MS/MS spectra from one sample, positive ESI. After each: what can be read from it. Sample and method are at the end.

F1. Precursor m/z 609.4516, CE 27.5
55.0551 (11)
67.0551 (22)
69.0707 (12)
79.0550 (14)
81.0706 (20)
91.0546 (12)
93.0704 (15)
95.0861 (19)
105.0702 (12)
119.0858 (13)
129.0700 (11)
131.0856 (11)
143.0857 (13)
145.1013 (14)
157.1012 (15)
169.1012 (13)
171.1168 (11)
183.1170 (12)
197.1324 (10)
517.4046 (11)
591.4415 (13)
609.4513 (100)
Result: Ion formula C39H61O5+; adduct and structure open.
Annotated peaks: 55.0551 = C4H7+; 67.0551 = C5H7+; 69.0707 = C5H9+; 79.0550 = C6H7+; 81.0706 = C6H9+; 91.0546 = C7H7+; 93.0704 = C7H9+; 95.0861 = C7H11+; 105.0702 = C8H9+; 119.0858 = C9H11+; 129.0700 = C10H9+; 131.0856 = C10H11+; 143.0857 = C11H11+; 145.1013 = C11H13+; 157.1012 = C12H13+; 169.1012 = C13H13+; 171.1168 = C13H15+; 183.1170 = C14H15+; 197.1324 = C15H17+; 517.4046 = C36H53O2+ (loss of C3H8O3); 591.4415 = C39H59O4+ (loss of H2O); 609.4513 = precursor

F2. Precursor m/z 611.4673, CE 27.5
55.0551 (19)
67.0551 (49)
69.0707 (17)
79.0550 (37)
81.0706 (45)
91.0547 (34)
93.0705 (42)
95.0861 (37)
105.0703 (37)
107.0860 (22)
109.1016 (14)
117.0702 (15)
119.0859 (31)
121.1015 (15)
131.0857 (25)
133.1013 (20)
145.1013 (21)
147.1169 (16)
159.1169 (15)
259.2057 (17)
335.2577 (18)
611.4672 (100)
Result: Ion formula C39H63O5+; adduct and structure open.
Annotated peaks: 55.0551 = C4H7+; 67.0551 = C5H7+; 69.0707 = C5H9+; 79.0550 = C6H7+; 81.0706 = C6H9+; 91.0547 = C7H7+; 93.0705 = C7H9+; 95.0861 = C7H11+; 105.0703 = C8H9+; 107.0860 = C8H11+; 109.1016 = C8H13+; 117.0702 = C9H9+; 119.0859 = C9H11+; 121.1015 = C9H13+; 131.0857 = C10H11+; 133.1013 = C10H13+; 145.1013 = C11H13+; 147.1169 = C11H15+; 159.1169 = C12H15+; 259.2057 = C18H27O+; 335.2577 = C21H35O3+; 611.4672 = precursor

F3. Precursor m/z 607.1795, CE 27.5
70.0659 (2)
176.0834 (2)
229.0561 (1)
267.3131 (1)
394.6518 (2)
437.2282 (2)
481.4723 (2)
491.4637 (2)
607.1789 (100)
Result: Unknown.

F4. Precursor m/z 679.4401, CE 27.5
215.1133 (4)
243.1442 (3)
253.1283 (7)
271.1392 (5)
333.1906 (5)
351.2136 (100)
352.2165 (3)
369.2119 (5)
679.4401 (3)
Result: Not annotated.

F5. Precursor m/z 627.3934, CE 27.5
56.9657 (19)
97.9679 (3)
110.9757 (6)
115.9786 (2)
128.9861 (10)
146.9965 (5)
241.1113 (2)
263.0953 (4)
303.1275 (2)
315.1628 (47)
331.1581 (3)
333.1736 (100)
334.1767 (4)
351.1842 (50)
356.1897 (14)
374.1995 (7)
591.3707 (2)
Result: No annotation.

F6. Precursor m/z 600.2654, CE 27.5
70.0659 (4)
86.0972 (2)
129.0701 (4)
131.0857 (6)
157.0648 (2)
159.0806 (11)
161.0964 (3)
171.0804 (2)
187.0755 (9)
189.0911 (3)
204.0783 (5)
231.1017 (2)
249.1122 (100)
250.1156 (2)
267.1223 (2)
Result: Ion C28H42NO13+, likely [M+NH4]+ of C28H38O13; structure open.
Annotated peaks: 129.0701 = C10H9+; 131.0857 = C10H11+; 159.0806 = C11H11O+; 187.0755 = C12H11O2+; 249.1122 = C14H17O4+
Possible structures for C28H38O13 [M+NH4]+ (probability): 0.26 Lyoniresinol 9'-glucoside, COc1cc(C2c3c(cc(OC)c(O)c3OC)CC(CO)C2COC2OC(CO)C(O)C(O)C2O)cc(OC)c1O; 0.07 Lyoniresinol 9-glucoside, COc1cc(C2c3c(cc(OC)c(O)c3OC)CC(COC3OC(CO)C(O)C(O)C3O)C2CO)cc(OC)c1O; 0.67 other

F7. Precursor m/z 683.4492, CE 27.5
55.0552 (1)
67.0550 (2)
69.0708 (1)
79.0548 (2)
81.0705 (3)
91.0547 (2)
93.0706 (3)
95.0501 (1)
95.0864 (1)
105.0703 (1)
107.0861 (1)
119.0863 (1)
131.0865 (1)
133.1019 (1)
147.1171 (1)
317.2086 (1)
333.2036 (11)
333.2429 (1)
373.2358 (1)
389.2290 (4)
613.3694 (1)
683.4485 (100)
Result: Ion C39H64NaO8+, likely [M+Na]+ of C39H64O8; structure open.
Annotated peaks: 55.0552 = C4H7+; 67.0550 = C5H7+; 69.0708 = C5H9+; 79.0548 = C6H7+; 81.0705 = C6H9+; 91.0547 = C7H7+; 93.0706 = C7H9+; 95.0501 = C6H7O+; 95.0864 = C7H11+; 105.0703 = C8H9+; 107.0861 = C8H11+; 119.0863 = C9H11+; 131.0865 = C10H11+; 133.1019 = C10H13+; 147.1171 = C11H15+; 317.2086 = C18H30NaO3+; 333.2036 = C18H30NaO4+; 333.2429 = C21H33O3+; 373.2358 = C21H34NaO4+; 683.4485 = precursor

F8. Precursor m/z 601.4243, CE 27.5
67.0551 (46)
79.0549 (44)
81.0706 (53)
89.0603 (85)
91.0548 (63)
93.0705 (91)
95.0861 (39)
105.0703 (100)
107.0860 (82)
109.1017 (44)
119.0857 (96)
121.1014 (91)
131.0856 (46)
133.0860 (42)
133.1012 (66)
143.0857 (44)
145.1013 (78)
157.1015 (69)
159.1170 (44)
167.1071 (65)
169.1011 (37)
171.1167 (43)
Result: Ion formula C40H57O4+; adduct and structure open.
Annotated peaks: 67.0551 = C5H7+; 79.0549 = C6H7+; 81.0706 = C6H9+; 91.0548 = C7H7+; 93.0705 = C7H9+; 95.0861 = C7H11+; 105.0703 = C8H9+; 107.0860 = C8H11+; 109.1017 = C8H13+; 119.0857 = C9H11+; 121.1014 = C9H13+; 131.0856 = C10H11+; 133.1012 = C10H13+; 143.0857 = C11H11+; 145.1013 = C11H13+; 157.1015 = C12H13+; 159.1170 = C12H15+; 167.1071 = C10H15O2+; 169.1011 = C13H13+; 171.1167 = C13H15+

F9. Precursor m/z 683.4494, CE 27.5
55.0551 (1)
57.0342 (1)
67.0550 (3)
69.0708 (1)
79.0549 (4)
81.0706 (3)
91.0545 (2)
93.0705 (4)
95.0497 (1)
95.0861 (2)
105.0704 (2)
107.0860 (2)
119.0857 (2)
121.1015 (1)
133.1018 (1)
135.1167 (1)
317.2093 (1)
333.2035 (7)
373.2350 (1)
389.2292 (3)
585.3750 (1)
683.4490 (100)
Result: Ion C39H64NaO8+, likely [M+Na]+ of C39H64O8; structure open.
Annotated peaks: 55.0551 = C4H7+; 57.0342 = C3H5O+; 67.0550 = C5H7+; 69.0708 = C5H9+; 79.0549 = C6H7+; 81.0706 = C6H9+; 91.0545 = C7H7+; 93.0705 = C7H9+; 95.0497 = C6H7O+; 95.0861 = C7H11+; 105.0704 = C8H9+; 107.0860 = C8H11+; 119.0857 = C9H11+; 121.1015 = C9H13+; 133.1018 = C10H13+; 135.1167 = C10H15+; 317.2093 = C18H30NaO3+; 333.2035 = C18H30NaO4+; 373.2350 = C21H34NaO4+; 389.2292 = C21H34NaO5+; 585.3750 = C33H54NaO7+ (loss of C6H10O); 683.4490 = precursor

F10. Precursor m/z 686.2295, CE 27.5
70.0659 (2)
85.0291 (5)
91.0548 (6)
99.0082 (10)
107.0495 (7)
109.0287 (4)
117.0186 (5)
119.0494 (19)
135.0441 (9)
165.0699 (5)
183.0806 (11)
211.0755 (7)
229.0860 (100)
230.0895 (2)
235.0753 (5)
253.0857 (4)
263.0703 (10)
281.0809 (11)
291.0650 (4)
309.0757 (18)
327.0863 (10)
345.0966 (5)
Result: Ion C30H40NO17+, likely [M+NH4]+ of C30H36O17; structure open. Likely class: Stilbenes.
Annotated peaks: 85.0291 = C4H5O2+; 91.0548 = C7H7+; 99.0082 = C4H3O3+; 107.0495 = C7H7O+; 109.0287 = C6H5O2+; 117.0186 = C4H5O4+; 119.0494 = C8H7O+; 135.0441 = C8H7O2+; 165.0699 = C13H9+; 183.0806 = C13H11O+; 211.0755 = C14H11O2+; 229.0860 = C14H13O3+; 235.0753 = C16H11O2+; 263.0703 = C17H11O3+; 281.0809 = C17H13O4+; 309.0757 = C18H13O5+; 327.0863 = C18H15O6+; 345.0966 = C18H17O7+

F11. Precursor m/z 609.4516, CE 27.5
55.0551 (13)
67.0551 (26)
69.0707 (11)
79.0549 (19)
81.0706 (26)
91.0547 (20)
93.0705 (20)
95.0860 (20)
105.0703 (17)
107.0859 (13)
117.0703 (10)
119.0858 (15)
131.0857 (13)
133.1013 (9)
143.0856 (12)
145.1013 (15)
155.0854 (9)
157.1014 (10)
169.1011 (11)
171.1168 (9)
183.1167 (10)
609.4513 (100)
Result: Ion formula C39H61O5+; adduct and structure open.
Annotated peaks: 55.0551 = C4H7+; 67.0551 = C5H7+; 69.0707 = C5H9+; 79.0549 = C6H7+; 81.0706 = C6H9+; 91.0547 = C7H7+; 93.0705 = C7H9+; 95.0860 = C7H11+; 105.0703 = C8H9+; 107.0859 = C8H11+; 117.0703 = C9H9+; 119.0858 = C9H11+; 131.0857 = C10H11+; 133.1013 = C10H13+; 143.0856 = C11H11+; 145.1013 = C11H13+; 155.0854 = C12H11+; 157.1014 = C12H13+; 169.1011 = C13H13+; 171.1168 = C13H15+; 183.1167 = C14H15+; 609.4513 = precursor

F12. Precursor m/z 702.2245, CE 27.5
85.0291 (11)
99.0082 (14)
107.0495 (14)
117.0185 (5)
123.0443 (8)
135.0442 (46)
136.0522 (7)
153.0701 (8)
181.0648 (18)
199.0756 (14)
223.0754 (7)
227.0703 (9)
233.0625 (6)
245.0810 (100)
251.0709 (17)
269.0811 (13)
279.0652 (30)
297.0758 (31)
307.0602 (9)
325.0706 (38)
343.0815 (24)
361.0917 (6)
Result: Ion C30H40NO18+, likely [M+NH4]+ of C30H36O18; structure open.
Annotated peaks: 85.0291 = C4H5O2+; 99.0082 = C4H3O3+; 107.0495 = C7H7O+; 117.0185 = C4H5O4+; 123.0443 = C7H7O2+; 135.0442 = C8H7O2+; 153.0701 = C12H9+; 181.0648 = C13H9O+; 199.0756 = C13H11O2+; 223.0754 = C15H11O2+; 227.0703 = C14H11O3+; 245.0810 = C14H13O4+; 251.0709 = C16H11O3+; 269.0811 = C16H13O4+; 279.0652 = C17H11O4+; 297.0758 = C17H13O5+; 307.0602 = C18H11O5+; 325.0706 = C18H13O6+; 343.0815 = C18H15O7+; 361.0917 = C18H17O8+

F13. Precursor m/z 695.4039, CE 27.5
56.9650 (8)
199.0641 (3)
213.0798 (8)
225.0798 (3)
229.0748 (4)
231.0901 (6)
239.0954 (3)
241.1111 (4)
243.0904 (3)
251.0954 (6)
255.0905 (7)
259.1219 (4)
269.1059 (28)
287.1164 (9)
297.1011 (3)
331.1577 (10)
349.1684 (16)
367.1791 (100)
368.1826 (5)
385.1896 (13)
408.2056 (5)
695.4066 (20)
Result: No annotation.

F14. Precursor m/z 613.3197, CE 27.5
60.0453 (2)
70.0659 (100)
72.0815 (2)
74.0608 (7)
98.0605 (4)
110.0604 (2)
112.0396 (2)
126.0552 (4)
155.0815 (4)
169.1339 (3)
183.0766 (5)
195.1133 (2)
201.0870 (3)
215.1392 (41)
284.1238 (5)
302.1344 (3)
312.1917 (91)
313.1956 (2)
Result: Not annotated.

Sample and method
Species named by the depositors: Pinellia ternata
MS platform: Q Exactive
Title: Reference metabolome of Pinellia ternata, several tissues, redundant spectra removed
